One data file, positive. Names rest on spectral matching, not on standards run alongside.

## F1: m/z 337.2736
strong (>30%): 337.2740 [precursor] 319.2634 [C21H35O2+ (H2O lost)] 207.1744 [C14H23O+ (C7H14O2 lost)] 189.1638 [C14H21+ (C7H16O3 lost)] 163.1481 [C12H19+ (C9H18O3 lost)] 123.1168 119.0856 [C9H11+] 113.0961 [C7H13O+] 109.1012 [C8H13+] 107.0856 [C8H11+] 95.0856 [C7H11+] 85.0648 [C5H9O+] 81.0699 [C6H9+] 69.0700 [C5H9+] 67.0544 [C5H7+]
medium (5-30%): 301.2524 [C21H33O+ (2 H2O lost)] 240.9669 161.1326 [C12H17+ (C9H20O3 lost)] 149.1325 [C11H17+ (C10H20O3 lost)] 147.1169 [C11H15+ (C10H22O3 lost)] 135.1169 [C10H15+] 133.1013 125.0962 [C8H13O+] 121.1012 97.1012 [C7H13+] 93.0699 [C7H9+] 83.0855 [C6H11+] 55.0546 [C4H7+]
The ion is C21H37O3+. Estimated probability 0.99. tR 373 s.
Structure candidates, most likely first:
CC1(C)CCCC2(C)C1CCC1(OC3CCCCCC3O1)C2CO as [M+H]+ 0.07
CCC1OC(=O)C(C)C(O)C(C)CC(C)CC(C)C(O)C(C)=CC1C as [M+H-H2O]+ 0.03
not listed 0.90

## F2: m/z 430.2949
strong (>30%): 412.2849 [C26H38NO3+ (H2O lost)] 214.1074 [C10H16NO4+]
medium (5-30%): 413.2908 411.2891 394.2745 [C26H36NO2+ (2 H2O lost)] 388.2850 [C24H38NO3+ (C2H2O lost)] 358.2377 [C22H32NO3+ (*C1C=CC2CC(C)CC(C)C2C1C(=O)c1c(O)c(C(C)CC)n(C)c1O)] 340.2270 [C22H30NO2+ (C4H10O2 lost)] 316.2267 [C20H30NO2+ (C6H10O2 lost)] 271.2059 269.1902 253.1952 225.1637 [C17H21+] 215.1109 213.1640 [C16H21+] 196.1336 [C11H18NO2+] 196.0967 [C10H14NO3+ (*C(=O)c1c(O)c(C(C)CC)n(C)c1O)] 182.1177 [C10H16NO2+] 170.1176 [C9H16NO2+ (*c1c(O)c(C(C)CC)n(C)c1O)] 163.1482 [C12H19+] 161.1325 [C12H17+] 119.0856 [C9H11+] 85.0635
weak (<5%): 384.2904 [C25H38NO2+ (CH2O2 lost)] 243.1743 [C17H23O+ (C9H17NO3 lost)] 145.1013 [C11H13+] 113.0584 95.0842
[M+H]+ of C26H39NO4; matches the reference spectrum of CCC(C)c1c(O)c(C(=O)C2C3C(C)CC(C)CC3C=CC2C2(C)OC2C)c(O)n1C. Isomers are not excluded. tR 366 s.

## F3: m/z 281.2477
strong (>30%): 245.2265 [C18H29+ (2 H2O lost)] 133.1013 111.1169 [C8H15+ (C10H18O2 lost)] 109.1012 [C8H13+ (C10H20O2 lost)] 97.1012 [C7H13+ (C11H20O2 lost)] 95.0856 [C7H11+ (C11H22O2 lost)] 83.0855 [C6H11+ (C12H22O2 lost)] 81.0699 [C6H9+] 71.0856 [C5H11+] 69.0700 [C5H9+] 67.0544 [C5H7+] 57.0702 [C4H9+] 55.0546 [C4H7+]
medium (5-30%): 281.2484 [precursor] 264.2690 263.2369 [C18H31O+ (H2O lost)] 252.2686 175.1482 161.1325 149.1325 [C11H17+ (C7H16O2 lost)] 147.1169 [C11H15+ (C7H18O2 lost)] 135.1168 [C10H15+ (C8H18O2 lost)] 123.1168 121.1012 119.0856 [C9H11+ (C9H22O2 lost)] 107.0855 [C8H11+ (C10H22O2 lost)] 93.0699 [C7H9+ (C11H24O2 lost)] 85.1012 [C6H13+ (C12H20O2 lost)]
The ion is C18H33O2+. Class: Fatty Acyls. Estimated probability 1.00. tR 369 s.

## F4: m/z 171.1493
strong (>30%): 171.1492 [precursor] 89.0710 [C3H9N2O+ (C6H10 lost)] 72.0445 [C3H6NO+ (C6H13N lost)]
medium (5-30%): 148.9771 130.0500 84.0444 [C4H6NO+ (C5H13N lost)] 83.0856 [C6H11+ (C3H8N2O lost)]
weak (<5%): 153.0910 143.0858 130.9665 125.0599 111.0442 109.1012 [C8H13+ (CH6N2O lost)] 102.0186 100.1122 [C6H14N+ (C3H5NO lost)] 81.0699 [C6H9+ (C3H10N2O lost)] 57.0702 [C4H9+ (C5H10N2O lost)] 55.0545 [C4H7+ (C5H12N2O lost)]
Ion C9H19N2O+, likely [M+H]+ of C9H18N2O; structure open. Estimated probability 0.93. tR 372 s.
Structure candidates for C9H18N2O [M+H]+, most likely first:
3-Cyclohexyl-1,1-dimethylurea, CN(C)C(=O)NC1CCCCC1 0.14
not listed 0.86

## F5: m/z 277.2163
strong (>30%): 277.2163 [precursor]
medium (5-30%): 259.2058 [C18H27O+ (H2O lost)] 241.1952 [C18H25+ (2 H2O lost)] 221.1537 [C14H21O2+ (C4H8 lost)] 217.1952 [C16H25+ (C2H4O2 lost)] 207.1380 [C13H19O2+ (C5H10 lost)] 193.1224 [C12H17O2+ (C6H12 lost)] 189.1276 [C13H17O+ (C5H12O lost)] 175.1119 [C12H15O+ (C6H14O lost)] 171.1169 163.1481 [C12H19+ (C6H10O2 lost)] 161.1325 [C12H17+ (C6H12O2 lost)] 149.1325 [C11H17+ (C7H12O2 lost)] 147.1169 [C11H15+ (C7H14O2 lost)] 135.1169 [C10H15+ (C8H14O2 lost)] 133.1013 123.1169 121.1012 119.0856 [C9H11+ (C9H18O2 lost)] 109.1013 [C8H13+ (C10H16O2 lost)] 107.0856 [C8H11+ (C10H18O2 lost)] 105.0700 [C8H9+ (C10H20O2 lost)] 95.0856 [C7H11+ (C11H18O2 lost)] 93.0699 [C7H9+ (C11H20O2 lost)] 81.0700 [C6H9+ (C12H20O2 lost)] 79.0543 [C6H7+ (C12H22O2 lost)] 69.0700 [C5H9+] 67.0544 [C5H7+]
The ion is C18H29O2+. Class: Fatty Acyls. Estimated probability 1.00. tR 368 s.

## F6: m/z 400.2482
strong (>30%): 400.2479 [precursor] 201.1639 [C15H21+ (C9H13NO4 lost)] 196.0970 [C10H14NO3+]
medium (5-30%): 382.2374 [C24H32NO3+ (H2O lost)] 332.1858 [C19H26NO4+ (C5H8 lost)] 229.1952 202.1673 200.0918 188.0555 182.0813 [C9H12NO3+] 178.0862 [C10H12NO2+] 163.1481 [C12H19+] 159.1169 [C12H15+] 156.0655 [C7H10NO3+] 152.0342 [C7H6NO3+] 145.1012 [C11H13+] 133.1013 131.0856 [C10H11+] 121.1013 119.0856 [C9H11+] 109.1013 [C8H13+] 107.0856 [C8H11+] 105.0699 [C8H9+] 95.0856 [C7H11+] 93.0699 [C7H9+] 84.0444 [C4H6NO+] 81.0699 [C6H9+] 79.0543 [C6H7+]
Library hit: Altersetin; C24H33NO4; [M+H]+; CC=CC=CC1C=CC2CC(C)CCC2C1(C)C(O)=C1C(=O)C(C(C)O)N=C1O. Alternative with the same formula: CC=CC=CC1C=CC2CC(C)CCC2C1(C)C(=O)c1c(O)[nH]c(C(C)O)c1O. Belongs to Pyrrolines. tR 372 s.

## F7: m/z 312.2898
strong (>30%): 294.2792 [C19H36NO+ (H2O lost)] 86.0601 [C4H8NO+]
medium (5-30%): 295.2823 294.2147 276.2686 [C19H34N+ (2 H2O lost)] 264.2688 [C18H34N+ (CH4O2 lost)] 147.1169 [C11H15+ (C8H23NO2 lost)] 133.1013 123.1169 121.1012 119.0856 [C9H11+ (C10H27NO2 lost)] 109.1013 [C8H13+] 107.0856 [C8H11+] 105.0700 [C8H9+] 97.1013 [C7H13+] 95.0856 [C7H11+] 93.0699 [C7H9+] 91.0542 [C7H7+] 83.0856 [C6H11+] 81.0700 [C6H9+] 79.0543 [C6H7+] 71.0856 [C5H11+] 69.0700 [C5H9+] 68.0496 [C4H6N+] 67.0544 [C5H7+] 57.0702 [C4H9+] 56.0498 [C3H6N+] 55.0546 [C4H7+]
The ion is C19H38NO2+. Estimated probability 1.00. tR 374 s.

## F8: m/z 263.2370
strong (>30%): 263.2369 [precursor] 245.2264 [C18H29+ (H2O lost)] 109.1012 [C8H13+ (C10H18O lost)] 95.0855 [C7H11+ (C11H20O lost)] 81.0699 [C6H9+ (C12H22O lost)] 67.0544 [C5H7+ (C13H24O lost)]
medium (5-30%): 175.1481 [C13H19+ (C5H12O lost)] 165.1638 [C12H21+ (C6H10O lost)] 163.1481 [C12H19+ (C6H12O lost)] 161.1325 [C12H17+ (C6H14O lost)] 151.1481 [C11H19+ (C7H12O lost)] 149.1325 [C11H17+ (C7H14O lost)] 147.1168 [C11H15+ (C7H16O lost)] 137.1325 [C10H17+ (C8H14O lost)] 135.1168 [C10H15+ (C8H16O lost)] 133.1012 123.1168 121.1012 119.0856 [C9H11+ (C9H20O lost)] 107.0856 [C8H11+ (C10H20O lost)] 97.1012 [C7H13+ (C11H18O lost)] 97.0648 [C6H9O+ (C12H22 lost)] 93.0699 [C7H9+ (C11H22O lost)] 83.0855 [C6H11+ (C12H20O lost)] 79.0542 [C6H7+ (C12H24O lost)] 71.0856 [C5H11+ (C13H20O lost)] 69.0700 [C5H9+ (C13H22O lost)] 57.0702 [C4H9+]
The ion is C18H31O+. Class: Fatty Acyls. Estimated probability 1.00. tR 362 s.

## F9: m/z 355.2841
strong (>30%): 337.2736 [C21H37O3+ (H2O lost)] 263.2370 [C18H31O+ (C3H8O3 lost)] 245.2264 [C18H29+ (C3H10O4 lost)] 135.1169 [C10H15+] 123.1168 121.1012 109.1012 [C8H13+] 97.1012 [C7H13+] 95.0855 [C7H11+] 83.0855 [C6H11+] 81.0699 [C6H9+] 69.0700 [C5H9+] 67.0544 [C5H7+]
medium (5-30%): 355.2845 [precursor] 175.1482 [C13H19+ (C8H20O4 lost)] 165.1638 [C12H21+ (C9H18O4 lost)] 163.1481 [C12H19+ (C9H20O4 lost)] 161.1325 [C12H17+ (C9H22O4 lost)] 151.1481 [C11H19+] 149.1325 [C11H17+] 147.1168 [C11H15+] 137.1325 [C10H17+] 133.1012 119.0856 [C9H11+] 107.0855 [C8H11+] 93.0700 [C7H9+] 57.0702 [C4H9+] 55.0546 [C4H7+]
The ion is C21H39O4+. Estimated probability 1.00. tR 362 s.

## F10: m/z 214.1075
strong (>30%): 172.0968 [C8H14NO3+ (C2H2O lost)]
medium (5-30%): 214.1074 [precursor] 86.0965 [C5H12N+ (C5H4O4 lost)] 85.0649 [C5H9O+ (C5H7NO3 lost)] 57.0702 [C4H9+ (C6H7NO4 lost)]
weak (<5%): 173.1001
The ion is C10H16NO4+. Estimated probability 1.00. tR 373 s.

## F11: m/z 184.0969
strong (>30%): 184.0968 [precursor] 139.0754 [C8H11O2+ (CH3NO lost)]
medium (5-30%): 167.0703 [C9H11O3+ (NH3 lost)] 166.0861 [C9H12NO2+ (H2O lost)] 157.0860 [C8H13O3+ (HCN lost)] 142.0498 [C6H8NO3+ (C3H6 lost)] 125.0598 [C7H9O2+ (C2H5NO lost)]
weak (<5%): 167.1066 165.0911 143.0341 142.0863 [C7H12NO2+ (C2H2O lost)] 141.0546 [C7H9O3+ (C2H5N lost)] 140.0790 124.0758 [C7H10NO+ (C2H4O2 lost)] 123.1169 121.1012 121.0649 [C8H9O+ (CH5NO2 lost)] 111.0804 [C7H11O+ (C2H3NO2 lost)] 97.0648 [C6H9O+ (C3H5NO2 lost)] 95.0855 [C7H11+ (C2H3NO3 lost)] 93.0699 [C7H9+ (C2H5NO3 lost)] 83.0492 [C5H7O+ (C4H7NO2 lost)] 81.0699 [C6H9+ (C3H5NO3 lost)] 72.0808 [C4H10N+ (C5H4O3 lost)] 67.0544 [C5H7+ (C4H7NO3 lost)]
Ion C9H14NO3+, likely [M+H]+ of C9H13NO3; structure open. Estimated probability 0.91. tR 370 s.
Structure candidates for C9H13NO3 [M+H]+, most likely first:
3-Aipta, CC(=O)C1=C(O)C(C(C)C)NC1=O 0.15
not listed 0.85

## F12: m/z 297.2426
strong (>30%): 279.2320 [C18H31O2+ (H2O lost)] 256.2636 123.1169 109.1013 [C8H13+ (C10H20O3 lost)] 99.0805 [C6H11O+ (C12H22O2 lost)] 95.0856 [C7H11+] 81.0700 [C6H9+] 72.0445 67.0544 [C5H7+]
medium (5-30%): 297.2464 261.2215 [C18H29O+ (2 H2O lost)] 243.2111 [C18H27+ (3 H2O lost)] 161.1327 [C12H17+ (C6H16O3 lost)] 149.1326 [C11H17+ (C7H16O3 lost)] 147.1169 [C11H15+ (C7H18O3 lost)] 137.1326 [C10H17+ (C8H16O3 lost)] 135.1169 [C10H15+ (C8H18O3 lost)] 133.1012 121.1013 107.0856 [C8H11+ (C10H22O3 lost)] 97.1013 [C7H13+] 93.0700 [C7H9+] 85.0649 [C5H9O+] 83.0856 [C6H11+] 71.0856 [C5H11+] 69.0700 [C5H9+] 57.0702 [C4H9+] 55.0546 [C4H7+]
The ion is C18H33O3+. Estimated probability 1.00. tR 373 s.

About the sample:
Sample origin: Alternaria
Mass spectrometer: Q Exactive
Run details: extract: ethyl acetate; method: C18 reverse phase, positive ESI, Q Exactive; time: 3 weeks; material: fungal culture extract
Title: Chemical and Genetic Fungal Diversity
